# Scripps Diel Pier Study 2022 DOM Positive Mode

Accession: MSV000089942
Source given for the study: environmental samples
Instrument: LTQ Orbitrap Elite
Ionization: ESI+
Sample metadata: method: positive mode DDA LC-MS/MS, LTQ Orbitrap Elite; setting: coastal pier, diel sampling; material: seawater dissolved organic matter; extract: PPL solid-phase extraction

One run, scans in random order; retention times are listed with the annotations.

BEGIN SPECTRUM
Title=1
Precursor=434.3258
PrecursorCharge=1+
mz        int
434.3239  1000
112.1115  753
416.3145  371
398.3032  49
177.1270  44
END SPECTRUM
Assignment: Composition C26H44NO4+; not identified further. Confidence 1.00. RT 549 s.
Peak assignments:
  434.3239 = C26H44NO4+ (precursor)
  416.3145 = C26H42NO3+ (H2O lost)
  398.3032 = C26H40NO2+ (2 H2O lost)
  177.1270 = C12H17O+
  112.1115 = C7H14N+

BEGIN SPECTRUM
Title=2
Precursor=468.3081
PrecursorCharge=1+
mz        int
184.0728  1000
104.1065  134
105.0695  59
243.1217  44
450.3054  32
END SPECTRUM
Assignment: Fragments are those of a lysophosphatidylcholine. Mass fits LPC 14:0, C22H46NO7P, as [M+H]+. The spectrum gives chain length, not branching or attachment site. RT 518 s.
Peak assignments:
  184.0728 = C5H15NO4P+
  105.0695 = C8H9+
  104.1065 = C5H14NO+

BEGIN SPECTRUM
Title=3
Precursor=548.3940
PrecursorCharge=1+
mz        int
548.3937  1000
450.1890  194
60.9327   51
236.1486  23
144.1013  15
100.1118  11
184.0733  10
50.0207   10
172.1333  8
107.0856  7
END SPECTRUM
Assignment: LDGTS 22:5, C32H53NO6, [M+H]+; lyso-DGTS or lyso-DGTA betaine lipid by its class-specific fragments. RT 559 s.
Peak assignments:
  548.3937 = C32H54NO6+ (precursor)
  236.1486 = C10H22NO5+
  172.1333 = C9H18NO2+
  144.1013 = C7H14NO2+
  100.1118 = C6H14N+

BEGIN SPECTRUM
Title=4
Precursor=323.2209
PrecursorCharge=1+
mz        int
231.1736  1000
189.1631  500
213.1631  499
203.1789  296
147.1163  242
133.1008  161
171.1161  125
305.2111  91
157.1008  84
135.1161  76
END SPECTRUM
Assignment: Composition C19H31O4+; not identified further. Confidence 1.00. RT 506 s.
Peak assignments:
  231.1736 = C16H23O+ (C3H8O3 lost)
  213.1631 = C16H21+
  203.1789 = C15H23+
  189.1631 = C14H21+
  171.1161 = C13H15+
  157.1008 = C12H13+
  147.1163 = C11H15+
  135.1161 = C10H15+
  133.1008 = C10H13+

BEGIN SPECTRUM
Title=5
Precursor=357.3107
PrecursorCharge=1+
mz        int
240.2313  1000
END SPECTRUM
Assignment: Composition C20H41N2O3+; not identified further. Confidence 1.00. RT 472 s.
Ranked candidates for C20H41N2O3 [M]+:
  CCCCCCCCCCCC(=O)NCCC[N+](C)(C)CC(=O)OC, p=0.11
  none of these, p=0.89
Peak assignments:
  240.2313 = C15H30NO+

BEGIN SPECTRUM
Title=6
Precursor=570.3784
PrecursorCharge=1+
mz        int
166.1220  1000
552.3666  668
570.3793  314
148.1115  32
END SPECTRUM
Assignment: Precursor ion composition C34H52NO6+; no structure assigned. RT 437 s.
Peak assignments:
  570.3793 = C34H52NO6+ (precursor)
  552.3666 = C34H50NO5+ (H2O lost)
  166.1220 = C10H16NO+

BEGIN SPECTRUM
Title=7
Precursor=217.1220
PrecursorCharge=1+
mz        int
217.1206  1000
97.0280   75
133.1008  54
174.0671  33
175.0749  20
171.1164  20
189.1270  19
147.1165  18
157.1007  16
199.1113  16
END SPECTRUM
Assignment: Composition C14H17O2+; not identified further. Confidence 1.00. RT 522 s.
Peak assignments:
  217.1206 = C14H17O2+ (precursor)
  199.1113 = C14H15O+ (H2O lost)
  189.1270 = C13H17O+ (CO lost)
  175.0749 = C11H11O2+ (C3H6 lost)
  174.0671 = C11H10O2+•
  171.1164 = C13H15+ (CH2O2 lost)
  157.1007 = C12H13+ (C2H4O2 lost)
  147.1165 = C11H15+ (C3H2O2 lost)
  133.1008 = C10H13+ (C4H4O2 lost)
  97.0280 = C5H5O2+

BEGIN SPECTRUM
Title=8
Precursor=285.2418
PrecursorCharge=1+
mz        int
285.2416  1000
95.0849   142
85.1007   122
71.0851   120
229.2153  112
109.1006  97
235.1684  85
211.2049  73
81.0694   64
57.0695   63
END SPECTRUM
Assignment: Composition C17H33O3+; not identified further. Confidence 1.00. RT 552 s.
Peak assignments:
  285.2416 = C17H33O3+ (precursor)
  229.2153 = C14H29O2+ (C3H4O lost)
  211.2049 = C14H27O+ (C3H6O2 lost)
  109.1006 = C8H13+
  95.0849 = C7H11+
  85.1007 = C6H13+
  81.0694 = C6H9+
  71.0851 = C5H11+
  57.0695 = C4H9+

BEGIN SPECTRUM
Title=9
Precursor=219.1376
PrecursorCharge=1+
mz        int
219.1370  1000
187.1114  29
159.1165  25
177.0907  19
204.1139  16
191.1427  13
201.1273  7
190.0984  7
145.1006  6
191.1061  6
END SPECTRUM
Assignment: Composition C14H19O2+; not identified further. Confidence 1.00. RT 510 s.
Peak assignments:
  219.1370 = C14H19O2+ (precursor)
  204.1139 = C13H16O2+•
  201.1273 = C14H17O+ (H2O lost)
  191.1427 = C13H19O+ (CO lost)
  191.1061 = C12H15O2+ (C2H4 lost)
  190.0984 = C12H14O2+•
  187.1114 = C13H15O+ (CH4O lost)
  177.0907 = C11H13O2+ (C3H6 lost)
  159.1165 = C12H15+ (C2H4O2 lost)
  145.1006 = C11H13+ (C3H6O2 lost)

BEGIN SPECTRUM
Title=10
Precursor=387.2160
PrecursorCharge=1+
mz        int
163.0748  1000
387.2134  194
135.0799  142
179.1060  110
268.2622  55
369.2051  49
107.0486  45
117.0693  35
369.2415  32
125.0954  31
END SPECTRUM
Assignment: Composition C23H31O5+; not identified further. Confidence 1.00. RT 508 s.
Peak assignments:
  387.2134 = C23H31O5+ (precursor)
  369.2051 = C23H29O4+ (H2O lost)
  179.1060 = C11H15O2+
  163.0748 = C10H11O2+
  135.0799 = C9H11O+
  107.0486 = C7H7O+

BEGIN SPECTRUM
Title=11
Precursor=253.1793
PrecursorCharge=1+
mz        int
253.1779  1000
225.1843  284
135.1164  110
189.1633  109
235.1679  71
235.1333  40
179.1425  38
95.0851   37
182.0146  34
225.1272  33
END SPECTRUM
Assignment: Composition C15H25O3+; not identified further. Confidence 1.00. RT 466 s.
Peak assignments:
  253.1779 = C15H25O3+ (precursor)
  235.1679 = C15H23O2+ (H2O lost)
  225.1843 = C14H25O2+ (CO lost)
  189.1633 = C14H21+ (CH2O2 + H2O lost)
  179.1425 = C12H19O+ (C3H6O2 lost)
  135.1164 = C10H15+
  95.0851 = C7H11+

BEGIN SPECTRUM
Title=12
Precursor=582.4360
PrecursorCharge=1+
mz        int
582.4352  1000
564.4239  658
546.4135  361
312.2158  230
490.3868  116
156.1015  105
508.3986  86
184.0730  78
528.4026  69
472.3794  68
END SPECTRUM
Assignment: Ion formula probably C33H60NO7+. Confidence 0.86. RT 505 s.
Peak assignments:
  582.4352 = C33H60NO7+ (precursor)
  564.4239 = C33H58NO6+ (H2O lost)
  546.4135 = C33H56NO5+ (2 H2O lost)
  528.4026 = C33H54NO4+ (3 H2O lost)
  508.3986 = C30H54NO5+ (C3H6O2 lost)
  490.3868 = C30H52NO4+ (C3H8O3 lost)
  312.2158 = C17H30NO4+
  184.0730 = C9H12O4+•
  156.1015 = C8H14NO2+

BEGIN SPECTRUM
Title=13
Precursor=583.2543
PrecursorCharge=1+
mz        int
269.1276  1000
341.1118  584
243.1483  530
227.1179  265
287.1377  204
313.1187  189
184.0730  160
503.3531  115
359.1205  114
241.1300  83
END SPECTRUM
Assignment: Likely formula C33H34N4O6 ([M+H]+, ion C33H35N4O6+). Likely class: Tetrapyrroles and derivatives. Confidence 0.92. RT 558 s.
Peak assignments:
  341.1118 = C18H17N2O5+
  313.1187 = C20H15N3O+•
  287.1377 = C16H19N2O3+
  269.1276 = C16H17N2O2+
  243.1483 = C15H19N2O+
  227.1179 = C14H15N2O+

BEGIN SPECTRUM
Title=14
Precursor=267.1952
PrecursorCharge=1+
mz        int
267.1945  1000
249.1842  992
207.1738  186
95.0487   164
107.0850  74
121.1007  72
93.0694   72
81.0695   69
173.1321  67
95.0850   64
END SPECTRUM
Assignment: Likely formula C16H26O3 ([M+H]+, ion C16H27O3+). Confidence 0.92. RT 486 s.
Peak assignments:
  267.1945 = C16H27O3+ (precursor)
  249.1842 = C16H25O2+ (H2O lost)
  207.1738 = C14H23O+ (C2H4O2 lost)
  173.1321 = C13H17+ (C3H10O3 lost)
  121.1007 = C9H13+
  107.0850 = C8H11+
  95.0850 = C7H11+
  95.0487 = C6H7O+
  93.0694 = C7H9+
  81.0695 = C6H9+

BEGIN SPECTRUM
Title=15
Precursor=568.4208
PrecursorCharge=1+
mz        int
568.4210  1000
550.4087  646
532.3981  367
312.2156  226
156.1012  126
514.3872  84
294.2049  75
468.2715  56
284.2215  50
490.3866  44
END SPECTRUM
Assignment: Ion formula probably C32H58NO7+. Confidence 0.75. RT 488 s.
Peak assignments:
  568.4210 = C32H58NO7+ (precursor)
  550.4087 = C32H56NO6+ (H2O lost)
  532.3981 = C32H54NO5+ (2 H2O lost)
  514.3872 = C32H52NO4+ (3 H2O lost)
  490.3866 = C30H52NO4+ (C2H6O3 lost)
  312.2156 = C17H30NO4+
  294.2049 = C17H28NO3+
  284.2215 = C16H30NO3+
  156.1012 = C8H14NO2+

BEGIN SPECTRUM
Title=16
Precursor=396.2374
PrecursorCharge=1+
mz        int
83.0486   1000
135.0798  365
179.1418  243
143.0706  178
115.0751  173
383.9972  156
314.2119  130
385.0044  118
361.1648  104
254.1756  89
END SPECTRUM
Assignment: Composition C21H34NO6+; not identified further. Confidence 0.94. RT 445 s.
Peak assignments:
  179.1418 = C12H19O+
  143.0706 = C7H11O3+
  135.0798 = C9H11O+
  115.0751 = C6H11O2+
  83.0486 = C5H7O+

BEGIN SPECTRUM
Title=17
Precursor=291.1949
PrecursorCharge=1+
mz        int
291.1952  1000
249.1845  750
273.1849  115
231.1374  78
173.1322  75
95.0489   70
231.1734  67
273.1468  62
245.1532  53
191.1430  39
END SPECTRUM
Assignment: Composition C18H27O3+; not identified further. Confidence 1.00. RT 471 s.
Peak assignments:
  291.1952 = C18H27O3+ (precursor)
  249.1845 = C16H25O2+ (C2H2O lost)
  245.1532 = C16H21O2+ (C2H6O lost)
  231.1734 = C16H23O+ (C2H4O2 lost)
  231.1374 = C15H19O2+ (C3H8O lost)
  191.1430 = C13H19O+
  173.1322 = C13H17+
  95.0489 = C6H7O+

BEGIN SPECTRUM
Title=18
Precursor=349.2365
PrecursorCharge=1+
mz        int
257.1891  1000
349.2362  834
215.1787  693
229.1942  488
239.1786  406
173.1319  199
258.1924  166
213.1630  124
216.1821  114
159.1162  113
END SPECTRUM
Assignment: Composition C21H33O4+; not identified further. Confidence 1.00. RT 528 s.
Peak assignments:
  349.2362 = C21H33O4+ (precursor)
  257.1891 = C18H25O+ (C3H8O3 lost)
  239.1786 = C18H23+
  229.1942 = C17H25+
  215.1787 = C16H23+
  213.1630 = C16H21+
  173.1319 = C13H17+
  159.1162 = C12H15+

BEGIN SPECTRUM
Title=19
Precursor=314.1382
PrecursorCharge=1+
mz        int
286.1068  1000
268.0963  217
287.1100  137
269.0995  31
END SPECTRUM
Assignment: Coumarin 314, CCOC(=O)c1cc2cc3c4c(c2oc1=O)CCCN4CCC3; C18H19NO4, [M+H]+. No standard was run. Confidence 0.90. RT 511 s.
Ranked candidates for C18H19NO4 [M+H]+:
  Coumarin 314, CCOC(=O)c1cc2cc3c4c(c2oc1=O)CCCN4CCC3, p=0.90
  none of these, p=0.10
Peak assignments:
  286.1068 = C16H16NO4+ (C2H4 lost)
  268.0963 = C16H14NO3+ (C2H6O lost)

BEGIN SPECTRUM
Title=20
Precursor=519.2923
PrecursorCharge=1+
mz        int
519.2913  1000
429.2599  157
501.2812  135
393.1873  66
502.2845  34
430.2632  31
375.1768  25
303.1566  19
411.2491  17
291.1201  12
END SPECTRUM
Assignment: Likely formula C27H44O8 ([M+Na]+, ion C27H44NaO8+). Confidence 0.99. RT 570 s.
Peak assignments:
  519.2913 = C27H44NaO8+ (precursor)
  501.2812 = C27H42NaO7+ (H2O lost)
  429.2599 = C24H38NaO5+ (C3H6O3 lost)
  411.2491 = C24H36NaO4+
  393.1873 = C19H30NaO7+
  375.1768 = C19H28NaO6+
  291.1201 = C14H20NaO5+

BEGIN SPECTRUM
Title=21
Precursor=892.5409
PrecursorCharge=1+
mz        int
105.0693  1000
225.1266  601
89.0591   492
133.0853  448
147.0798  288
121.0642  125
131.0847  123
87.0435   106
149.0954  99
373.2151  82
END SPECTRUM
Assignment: Likely formula C48H74O14 ([M+NH4]+, ion C48H78NO14+). Likely class: Benzene and substituted derivatives. Confidence 0.94. RT 578 s.
Ranked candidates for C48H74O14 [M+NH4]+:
  CC(c1ccccc1)c1ccc(OCCOCCOCCOCCOCCOCCOCCOCCOCCOCCOCCOCCOCCO)c(C(C)c2ccccc2)c1, p=0.30
  none of these, p=0.70
Peak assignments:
  373.2151 = C26H29O2+
  225.1266 = C16H17O+
  149.0954 = C10H13O+
  147.0798 = C10H11O+
  131.0847 = C10H11+
  121.0642 = C8H9O+
  105.0693 = C8H9+
  87.0435 = C4H7O2+

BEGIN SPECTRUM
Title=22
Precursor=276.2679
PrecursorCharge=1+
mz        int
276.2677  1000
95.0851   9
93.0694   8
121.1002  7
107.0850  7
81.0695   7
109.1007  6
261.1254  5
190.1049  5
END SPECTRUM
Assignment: Composition C19H34N+; not identified further. Confidence 0.98. RT 503 s.
Peak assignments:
  276.2677 = C19H34N+ (precursor)
  121.1002 = C9H13+
  109.1007 = C8H13+
  107.0850 = C8H11+
  95.0851 = C7H11+
  93.0694 = C7H9+
  81.0695 = C6H9+

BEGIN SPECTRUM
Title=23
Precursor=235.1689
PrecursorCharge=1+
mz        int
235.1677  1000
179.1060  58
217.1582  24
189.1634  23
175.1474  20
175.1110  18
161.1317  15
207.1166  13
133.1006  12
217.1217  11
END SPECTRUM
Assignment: Likely formula C15H22O2 ([M+H]+, ion C15H23O2+). Confidence 1.00. RT 571 s.
Ranked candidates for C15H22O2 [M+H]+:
  Valerenic acid, CC(=CC1CCC(C)C2CCC(C)=C12)C(=O)O, p=0.46
  none of these, p=0.54
Peak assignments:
  235.1677 = C15H23O2+ (precursor)
  217.1582 = C15H21O+ (H2O lost)
  189.1634 = C14H21+ (CH2O2 lost)
  179.1060 = C11H15O2+ (C4H8 lost)
  175.1474 = C13H19+ (C2H4O2 lost)
  175.1110 = C12H15O+ (C3H8O lost)
  161.1317 = C12H17+ (C3H6O2 lost)
  133.1006 = C10H13+

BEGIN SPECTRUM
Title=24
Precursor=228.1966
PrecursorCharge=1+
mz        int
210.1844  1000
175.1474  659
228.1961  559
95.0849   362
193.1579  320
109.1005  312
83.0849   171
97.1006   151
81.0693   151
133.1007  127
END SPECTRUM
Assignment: Likely formula C13H25NO2 ([M+H]+, ion C13H26NO2+). Confidence 0.94. RT 502 s.
Ranked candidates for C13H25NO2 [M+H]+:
  13-aminotridec-8-enoic acid, NCCCCC=CCCCCCCC(=O)O, p=0.39
  none of these, p=0.61
Peak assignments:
  228.1961 = C13H26NO2+ (precursor)
  210.1844 = C13H24NO+ (H2O lost)
  193.1579 = C13H21O+ (H2O + NH3 lost)
  175.1474 = C13H19+ (2 H2O + NH3 lost)
  133.1007 = C10H13+ (C3H13NO2 lost)
  109.1005 = C8H13+
  97.1006 = C7H13+
  95.0849 = C7H11+
  83.0849 = C6H11+
  81.0693 = C6H9+

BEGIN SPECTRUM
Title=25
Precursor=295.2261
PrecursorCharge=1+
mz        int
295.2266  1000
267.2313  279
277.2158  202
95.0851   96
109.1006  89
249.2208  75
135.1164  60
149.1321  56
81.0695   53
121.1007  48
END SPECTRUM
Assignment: Likely formula C18H30O3 ([M+H]+, ion C18H31O3+). Confidence 0.81. RT 546 s.
Ranked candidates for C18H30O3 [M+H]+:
  13-(3-oxocyclopenten-1-yl)tridecanoic acid, O=C(O)CCCCCCCCCCCCC1=CC(=O)CC1, p=0.08
  CCCCCC1=C(CCCCCCCC(=O)O)CCC1=O (in silico), p=0.04
  8-((1R,5S)-2-oxo-5-pentylcyclopent-3-en-1-yl)octanoic acid, CCCCCC1C=CC(=O)C1CCCCCCCC(=O)O, p=0.04
  none of these, p=0.84
Peak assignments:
  295.2266 = C18H31O3+ (precursor)
  277.2158 = C18H29O2+ (H2O lost)
  267.2313 = C17H31O2+ (CO lost)
  249.2208 = C17H29O+ (CH2O2 lost)
  149.1321 = C11H17+
  135.1164 = C10H15+
  121.1007 = C9H13+
  109.1006 = C8H13+
  95.0851 = C7H11+
  81.0695 = C6H9+

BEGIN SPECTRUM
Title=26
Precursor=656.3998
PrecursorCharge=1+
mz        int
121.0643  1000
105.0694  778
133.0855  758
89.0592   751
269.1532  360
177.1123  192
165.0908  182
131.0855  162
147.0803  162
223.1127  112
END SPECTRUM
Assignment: Likely formula C34H54O11 ([M+NH4]+, ion C34H58NO11+). Confidence 0.95. RT 526 s.
Ranked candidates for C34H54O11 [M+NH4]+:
  CC(c1ccccc1)c1ccc(OCCOCCOCCOCCOCCOCCOCCOCCOCCOCCO)cc1 (in silico), p=0.08
  CC(c1ccccc1)c1ccccc1OCCOCCOCCOCCOCCOCCOCCOCCOCCOCCO (in silico), p=0.03
  none of these, p=0.89
Peak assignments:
  269.1532 = C18H21O2+
  177.1123 = C8H17O4+
  165.0908 = C10H13O2+
  147.0803 = C10H11O+
  133.0855 = C6H13O3+
  131.0855 = C10H11+
  121.0643 = C8H9O+
  105.0694 = C8H9+
  89.0592 = C4H9O2+

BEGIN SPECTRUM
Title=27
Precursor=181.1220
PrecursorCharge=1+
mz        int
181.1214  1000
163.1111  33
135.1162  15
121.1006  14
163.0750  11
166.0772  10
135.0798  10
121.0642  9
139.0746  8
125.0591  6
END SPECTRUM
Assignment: Likely formula C11H16O2 ([M+H]+, ion C11H17O2+). Confidence 0.73. RT 427 s.
Ranked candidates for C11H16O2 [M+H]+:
  Dihydroactinidiolide, CC1(C)CCCC2(C)OC(=O)C=C12, p=0.28
  none of these, p=0.72
Peak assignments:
  181.1214 = C11H17O2+ (precursor)
  163.1111 = C11H15O+ (H2O lost)
  139.0746 = C8H11O2+ (C3H6 lost)
  135.1162 = C10H15+ (CH2O2 lost)
  135.0798 = C9H11O+ (C2H6O lost)
  125.0591 = C7H9O2+ (C4H8 lost)
  121.1006 = C9H13+ (C2H4O2 lost)
  121.0642 = C8H9O+ (C3H8O lost)
